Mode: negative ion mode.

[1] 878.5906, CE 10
1) 878.590: 999 [C49H85NO10P- precursor]
2) 818.569: 608 [C47H81NO8P- loss of C2H4O2]
3) 819.573: 201
4) 327.233: 40 [C22H31O2-]
5) 174.957: 19
ID: Composition C49H85NO10P-; not identified further. Likely class: Glycerophospholipids.

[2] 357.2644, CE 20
1) 357.264: 999 [C20H37O5- precursor]
2) 313.238: 11 [C18H33O4- loss of C2H4O]
3) 297.243: 8 [C18H33O3- loss of C2H4O2]
4) 313.274: 6 [C19H37O3- loss of CO2]
5) 339.254: 5 [C20H35O4- loss of H2O]
ID: Composition C20H37O5-; not identified further. Likely class: Fatty Acyls.

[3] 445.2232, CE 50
1) 401.233: 999 [C24H33O5- loss of CO2]
2) 111.045: 847 [C6H7O2-]
3) 331.191: 254 [C20H27O4- loss of C5H6O3]
4) 203.144: 231 [C14H19O-]
5) 135.082: 217 [C9H11O-]
6) 445.224: 213 [C25H33O7- precursor]
7) 402.237: 213
8) 87.045: 202 [C4H7O2-]
9) 134.074: 188 [C9H10O-•]
10) 263.202: 144 [C17H27O2- loss of C8H6O5]
ID: C25H33O7-; most likely C25H34O7 as [M-H]-. No structure assigned.

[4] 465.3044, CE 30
1) 465.304: 999 [C27H45O4S- precursor]
2) 96.961: 155 [HO4S-]
3) 152.996: 6
4) 241.217: 6
ID: C27H45O4S-; most likely C27H46O4S as [M-H]-. No structure assigned. Likely class: Steroids and steroid derivatives.
Chance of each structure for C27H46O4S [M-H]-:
  cholesterol sulfate, CC(C)CCCC(C)C1CCC2C3CC=C4CC(OS(=O)(=O)O)CCC4(C)C3CCC12C, p=0.31
  CC(C)CCCC(C)C1CCC2C3CC=C4C(OS(=O)(=O)O)CCCC4(C)C3CCC12C, p=0.16
  CC(CCC(C)(C)C)C1CCC2C3CC=C4CC(OS(=O)(=O)O)CCC4(C)C3CCC12C, p=0.10
  CC(C)CCCC(C)C1CC2C3CC=C4CC(OS(=O)(=O)O)CCC4(C)C3CCC2(C)C1, p=0.07
  CC(C)CCCC(C)C1CCC2C3CC=C4CCCC(OS(=O)(=O)O)C4(C)C3CCC12C, p=0.06
  none of these, p=0.30

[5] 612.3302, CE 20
1) 328.236: 999
2) 553.312: 575
3) 327.232: 469 [C22H31O2-]
4) 554.315: 310
5) 171.102: 239 [C9H15O3-]
6) 329.238: 225
7) 284.246: 178
8) 201.112: 167 [C10H17O4-]
9) 396.178: 134 [C16H31NO8P-]
10) 283.242: 111 [C21H31-]
ID: [M+HCOO]- of LPC 22:6, C30H50NO7P (rule-based lipid annotation). Double-bond position and branching are not determined.

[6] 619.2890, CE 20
1) 619.288: 999 [C29H48O12P- precursor]
2) 263.129: 641 [C15H19O4-]
3) 152.995: 277 [C3H6O5P-]
4) 303.233: 240 [C20H31O2-]
5) 355.189: 199 [C15H32O7P-]
6) 241.012: 143 [C6H10O8P-]
7) 315.048: 137 [C9H16O10P-]
8) 126.905: 125
9) 264.132: 120
10) 439.225: 65 [C23H36O6P- loss of C6H12O6]
ID: LPI 20:4, C29H49O12P, [M-H]-; lysophosphatidylinositol by its class-specific fragments.

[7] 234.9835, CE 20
1) 234.984: 999 [C8H8ClO4S- precursor]
2) 155.027: 679 [C8H8ClO- loss of SO3]
3) 101.941: 45
4) 156.030: 44
5) 145.931: 40
6) 79.957: 21
ID: C8H8ClO4S-; most likely C8H9ClO4S as [M-H]-. No structure assigned. Likely class: Organic sulfuric acids and derivatives.

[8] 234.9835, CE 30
1) 155.027: 999 [C8H8ClO- loss of SO3]
2) 234.984: 119 [C8H8ClO4S- precursor]
3) 156.030: 65
4) 101.941: 39
5) 79.957: 30
ID: C8H8ClO4S-; most likely C8H9ClO4S as [M-H]-. No structure assigned. Likely class: Organic sulfuric acids and derivatives.

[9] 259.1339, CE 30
1) 215.144: 999 [C15H19O- loss of CO2]
2) 79.957: 224
3) 119.050: 207 [C8H7O- loss of C8H12O2]
4) 164.084: 176 [C10H12O2-•]
5) 137.097: 162 [C9H13O- loss of C7H6O2]
6) 216.147: 138
7) 179.071: 114 [C10H11O3- loss of C6H8]
8) 241.181: 79
9) 133.066: 60 [C9H9O- loss of C7H10O2]
10) 213.128: 52 [C15H17O- loss of CH2O2]
ID: Composition C16H19O3-; not identified further.

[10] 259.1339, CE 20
1) 215.144: 999 [C15H19O- loss of CO2]
2) 216.147: 130
3) 148.016: 54
4) 259.134: 52 [C16H19O3- precursor]
5) 137.097: 49 [C9H13O- loss of C7H6O2]
6) 119.050: 41 [C8H7O- loss of C8H12O2]
7) 79.957: 31
8) 179.071: 29
ID: Composition C16H19O3-; not identified further.

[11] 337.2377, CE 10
1) 337.238: 999 [C20H33O4- precursor]
2) 319.227: 38 [C20H31O3- loss of H2O]
3) 237.149: 30 [C14H21O3- loss of C6H12O]
4) 195.102: 7 [C11H15O3- loss of C9H18O]
ID: C20H33O4-; most likely C20H34O4 as [M-H]-. No structure assigned.

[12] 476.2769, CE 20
1) 279.232: 999 [C18H31O2- loss of C5H12NO5P]
2) 476.276: 179 [C23H43NO7P- precursor]
3) 280.236: 107
4) 214.048: 25
ID: C23H43NO7P-; most likely C23H44NO7P as [M-H]-. No structure assigned. Likely class: Glycerophospholipids.

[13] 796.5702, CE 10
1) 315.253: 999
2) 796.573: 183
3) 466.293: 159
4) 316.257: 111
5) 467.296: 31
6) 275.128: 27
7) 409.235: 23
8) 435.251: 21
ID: Unassigned.

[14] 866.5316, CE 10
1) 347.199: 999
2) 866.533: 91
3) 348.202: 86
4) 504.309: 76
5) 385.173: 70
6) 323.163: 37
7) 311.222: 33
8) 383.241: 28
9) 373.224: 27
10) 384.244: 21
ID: No confident match or formula.

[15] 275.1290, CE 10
1) 275.129: 999 [C16H19O4- precursor]
2) 134.038: 134 [C8H6O2-•]
3) 121.030: 102 [C7H5O2- loss of C9H14O2]
4) 231.139: 47 [C15H19O2- loss of CO2]
5) 112.985: 39
6) 178.232: 9
7) 165.019: 7 [C8H5O4- loss of C8H14]
8) 172.064: 6
9) 219.201: 6
10) 222.943: 6
ID: C16H19O4-; most likely C16H20O4 as [M-H]-. No structure assigned.
Chance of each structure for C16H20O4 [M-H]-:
  2-(2-ethylhex-5-enoxycarbonyl)benzoic acid, C=CCCC(CC)COC(=O)c1ccccc1C(=O)O, p=0.10
  2-(4-ethylhex-5-enoxycarbonyl)benzoic acid, C=CC(CC)CCCOC(=O)c1ccccc1C(=O)O, p=0.04
  none of these, p=0.86

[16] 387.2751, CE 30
1) 89.024: 999 [C3H5O3-]
2) 315.254: 46 [C18H35O4- loss of C3H4O2]
ID: C21H39O6-; most likely C21H40O6 as [M-H]-. No structure assigned. Likely class: Fatty Acyls.
Chance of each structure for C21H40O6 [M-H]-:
  10-hydroxy-9-(2-hydroxypropanoyloxy)octadecanoic acid, CCCCCCCCC(O)C(CCCCCCCC(=O)O)OC(=O)C(C)O, p=0.09
  CCCCCCCCC(O)C(O)CCCCCCCC(=O)OC(C)C(=O)O (in silico), p=0.04
  none of these, p=0.87

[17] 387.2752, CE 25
1) 89.024: 999 [C3H5O3-]
2) 315.254: 26
ID: C21H39O6-; most likely C21H40O6 as [M-H]-. No structure assigned. Likely class: Fatty Acyls.
Chance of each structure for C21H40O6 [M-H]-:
  10-hydroxy-9-(2-hydroxypropanoyloxy)octadecanoic acid, CCCCCCCCC(O)C(CCCCCCCC(=O)O)OC(=O)C(C)O, p=0.09
  CCCCCCCCC(O)C(O)CCCCCCCC(=O)OC(C)C(=O)O (in silico), p=0.04
  none of these, p=0.87

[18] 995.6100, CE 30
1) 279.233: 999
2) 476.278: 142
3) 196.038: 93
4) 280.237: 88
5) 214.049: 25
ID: No annotation.

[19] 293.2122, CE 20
1) 293.212: 999 [C18H29O3- precursor]
2) 275.202: 210 [C18H27O2- loss of H2O]
3) 183.139: 176 [C11H19O2- loss of C7H10O]
4) 211.134: 75 [C12H19O3- loss of C6H10]
5) 235.170: 74 [C15H23O2- loss of C3H6O]
6) 276.205: 32
7) 248.210: 19
8) 171.103: 16 [C9H15O3- loss of C9H14]
9) 109.066: 13 [C7H9O- loss of C11H20O2]
10) 236.105: 6
ID: Composition C18H29O3-; not identified further. Likely class: Fatty Acyls.

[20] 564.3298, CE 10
1) 504.309: 999 [C25H47NO7P- loss of C2H4O2]
2) 564.329: 958 [C27H51NO9P- precursor]
3) 505.312: 176
ID: Composition C27H51NO9P-; not identified further. Likely class: Glycerophospholipids.

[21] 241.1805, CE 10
1) 241.180: 999 [C14H25O3- precursor]
2) 59.014: 116 [C2H3O2- loss of C12H22O]
3) 181.159: 11 [C12H21O- loss of C2H4O2]
ID: C14H25O3-; most likely C14H26O3 as [M-H]-. No structure assigned.

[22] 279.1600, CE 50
1) 233.154: 999 [C15H21O2- loss of CH2O2]
2) 205.160: 324 [C14H21O- loss of C2H2O3]
3) 162.069: 256 [C10H10O2-•]
4) 207.066: 147 [C11H11O4- loss of C5H12]
5) 161.061: 140 [C10H9O2- loss of C6H14O2]
6) 96.960: 121
7) 234.158: 110
8) 199.040: 101
9) 133.066: 88 [C9H9O- loss of C7H14O3]
10) 163.077: 75 [C10H11O2- loss of C6H12O2]
ID: Composition C16H23O4-; not identified further.

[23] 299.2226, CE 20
1) 299.223: 999 [C17H31O4- precursor]
2) 281.212: 62 [C17H29O3- loss of H2O]
3) 281.198: 19
4) 237.222: 18 [C16H29O- loss of CH2O3]
5) 282.216: 7
6) 255.233: 7 [C16H31O2- loss of CO2]
7) 59.014: 6 [C2H3O2-]
ID: C17H31O4-; most likely C17H32O4 as [M-H]-. No structure assigned.

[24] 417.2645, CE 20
1) 417.264: 999 [C25H37O5- precursor]
2) 373.275: 22 [C24H37O3- loss of CO2]
3) 373.238: 16 [C23H33O4- loss of C2H4O]
4) 281.249: 15 [C18H33O2- loss of C7H4O3]
5) 162.023: 10
6) 349.201: 8 [C20H29O5- loss of C5H8]
7) 250.976: 6
8) 355.264: 6 [C24H35O2- loss of CH2O3]
9) 285.126: 6
10) 399.254: 6 [C25H35O4- loss of H2O]
ID: C25H37O5-; most likely C25H38O5 as [M-H]-. No structure assigned.

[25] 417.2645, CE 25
1) 417.264: 999 [C25H37O5- precursor]
2) 373.274: 37 [C24H37O3- loss of CO2]
3) 281.248: 20 [C18H33O2- loss of C7H4O3]
4) 373.238: 19 [C23H33O4- loss of C2H4O]
5) 355.264: 18 [C24H35O2- loss of CH2O3]
6) 399.253: 18 [C25H35O4- loss of H2O]
7) 280.236: 13
8) 162.023: 11
9) 374.278: 9
10) 250.976: 9
ID: C25H37O5-; most likely C25H38O5 as [M-H]-. No structure assigned.

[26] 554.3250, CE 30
1) 329.249: 999 [C22H33O2-]
2) 224.069: 222 [C7H15NO5P-]
3) 285.259: 140 [C21H33-]
4) 330.252: 136
5) 242.080: 57 [C7H17NO6P-]
6) 168.043: 27
7) 231.212: 26
8) 554.325: 24 [C29H49NO7P- precursor]
ID: Composition C29H49NO7P-; not identified further. Likely class: Glycerophospholipids.

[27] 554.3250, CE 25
1) 329.249: 999 [C22H33O2-]
2) 224.069: 146 [C7H15NO5P-]
3) 330.252: 138
4) 554.325: 103 [C29H49NO7P- precursor]
5) 285.259: 69 [C21H33-]
6) 242.080: 42 [C7H17NO6P-]
ID: C29H49NO7P-; most likely C29H50NO7P as [M-H]-. No structure assigned. Likely class: Glycerophospholipids.
Chance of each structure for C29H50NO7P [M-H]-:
  CCCCCC=CCC=CCC=CCC=CCC=CCCC(=O)OCC(O)COP(=O)(O)OCCN(C)C (in silico), p=0.19
  none of these, p=0.81

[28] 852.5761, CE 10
1) 852.574: 999 [C47H83NO10P- precursor]
2) 792.553: 520 [C45H79NO8P- loss of C2H4O2]
3) 309.207: 160 [C18H29O4-]
4) 793.556: 157
5) 634.408: 106 [C32H61NO9P-]
6) 664.418: 94 [C33H63NO10P- loss of C14H20]
7) 333.207: 81 [C20H29O4-]
8) 331.188: 46 [C13H32O7P-]
9) 332.192: 38
10) 303.233: 38 [C20H31O2-]
ID: C47H83NO10P-; most likely C46H82NO8P as [M+HCOO]-. No structure assigned. Likely class: Glycerophospholipids.

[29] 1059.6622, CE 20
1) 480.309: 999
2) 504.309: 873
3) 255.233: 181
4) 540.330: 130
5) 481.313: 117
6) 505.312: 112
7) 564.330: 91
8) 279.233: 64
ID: Unassigned.

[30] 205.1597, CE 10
1) 127.113: 999 [C8H15O- loss of C6H6]
2) 205.160: 263 [C14H21O- precursor]
3) 128.116: 60
4) 203.144: 43
ID: Composition C14H21O-; not identified further.

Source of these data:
Species named by the depositors: Homo sapiens
Project: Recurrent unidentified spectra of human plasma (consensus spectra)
